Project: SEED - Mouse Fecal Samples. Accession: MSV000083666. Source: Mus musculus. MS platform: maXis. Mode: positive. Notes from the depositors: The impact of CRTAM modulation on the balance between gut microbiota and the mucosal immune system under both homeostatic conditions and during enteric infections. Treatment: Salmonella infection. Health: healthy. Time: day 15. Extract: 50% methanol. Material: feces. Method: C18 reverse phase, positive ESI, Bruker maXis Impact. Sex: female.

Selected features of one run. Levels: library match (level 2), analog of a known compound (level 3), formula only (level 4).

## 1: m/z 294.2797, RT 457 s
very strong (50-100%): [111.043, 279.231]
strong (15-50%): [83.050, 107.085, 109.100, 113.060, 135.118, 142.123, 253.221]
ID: Unassigned.

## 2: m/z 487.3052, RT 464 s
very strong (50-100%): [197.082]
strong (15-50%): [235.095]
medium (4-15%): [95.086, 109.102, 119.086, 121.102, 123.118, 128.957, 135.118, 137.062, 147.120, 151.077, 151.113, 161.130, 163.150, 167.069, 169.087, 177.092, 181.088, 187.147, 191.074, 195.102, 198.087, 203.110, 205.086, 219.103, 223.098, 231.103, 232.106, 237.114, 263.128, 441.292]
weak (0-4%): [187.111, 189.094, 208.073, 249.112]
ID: Composition C29H43O6+; not identified further. Class: Prenol lipids. (p = 1.00).
Peak assignments: 263.128 = C15H19O4+; 237.114 = C13H17O4+; 231.103 = C14H15O3+; 223.098 = C12H15O4+; 219.103 = C13H15O3+; 205.086 = C12H13O3+; 197.082 = C10H13O4+; 195.102 = C11H15O3+; 181.088 = C10H13O3+; 177.092 = C11H13O2+; 169.087 = C9H13O3+; 163.150 = C12H19+; 151.113 = C10H15O+; 151.077 = C9H11O2+; 137.062 = C8H9O2+; 135.118 = C10H15+; 123.118 = C9H15+; 121.102 = C9H13+; 119.086 = C9H11+; 109.102 = C8H13+; 95.086 = C7H11+

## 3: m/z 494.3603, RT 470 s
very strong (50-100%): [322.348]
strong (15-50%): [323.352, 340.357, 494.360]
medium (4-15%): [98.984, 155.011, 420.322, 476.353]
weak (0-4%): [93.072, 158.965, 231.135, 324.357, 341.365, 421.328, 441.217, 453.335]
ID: [M+H]+ of LPE O-20:1, C25H52NO6P; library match, given at the level the spectrum supports.
Peak assignments: 494.360 = C25H53NO6P+ precursor; 476.353 = C25H51NO5P+ (loss of H2O); 340.357 = C22H46NO+; 322.348 = C22H44N+; 155.011 = C3H8O5P+

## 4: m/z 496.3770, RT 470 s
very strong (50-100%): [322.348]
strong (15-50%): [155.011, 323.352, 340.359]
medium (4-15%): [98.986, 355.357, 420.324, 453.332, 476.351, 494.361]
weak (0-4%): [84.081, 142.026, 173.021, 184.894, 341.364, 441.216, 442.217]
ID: Likely formula C25H54NO6P ([M+H]+, ion C25H55NO6P+). (p = 0.97).
Peak assignments: 420.324 = C22H47NO4P+ (loss of C3H8O2); 355.357 = C23H47O2+; 340.359 = C22H46NO+; 322.348 = C22H44N+; 155.011 = C3H8O5P+; 98.986 = H4O4P+

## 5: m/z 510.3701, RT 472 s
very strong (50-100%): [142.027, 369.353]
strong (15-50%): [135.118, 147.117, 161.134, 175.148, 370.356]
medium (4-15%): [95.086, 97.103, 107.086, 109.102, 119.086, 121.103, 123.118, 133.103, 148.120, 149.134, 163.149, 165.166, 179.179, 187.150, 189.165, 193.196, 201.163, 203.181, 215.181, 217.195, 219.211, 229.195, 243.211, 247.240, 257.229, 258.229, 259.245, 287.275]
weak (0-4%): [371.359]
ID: [M+H]+ of C29H52NO4P; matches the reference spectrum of NCCOP(=O)(O)OC1CCC2(C)C(=CCC3C2CCC2(C)C(C(C)CCCC(C)C)CCC32)C1.
Peak assignments: 369.353 = C27H45+; 287.275 = C21H35+; 259.245 = C19H31+; 257.229 = C19H29+; 243.211 = C18H27+; 229.195 = C17H25+; 219.211 = C16H27+; 217.195 = C16H25+; 215.181 = C16H23+; 203.181 = C15H23+; 189.165 = C14H21+; 187.150 = C14H19+; 175.148 = C13H19+; 165.166 = C12H21+; 163.149 = C12H19+; 161.134 = C12H17+; 149.134 = C11H17+; 147.117 = C11H15+; 142.027 = C2H9NO4P+; 135.118 = C10H15+; 133.103 = C10H13+; 123.118 = C9H15+; 121.103 = C9H13+; 119.086 = C9H11+; 109.102 = C8H13+; 107.086 = C8H11+; 97.103 = C7H13+; 95.086 = C7H11+
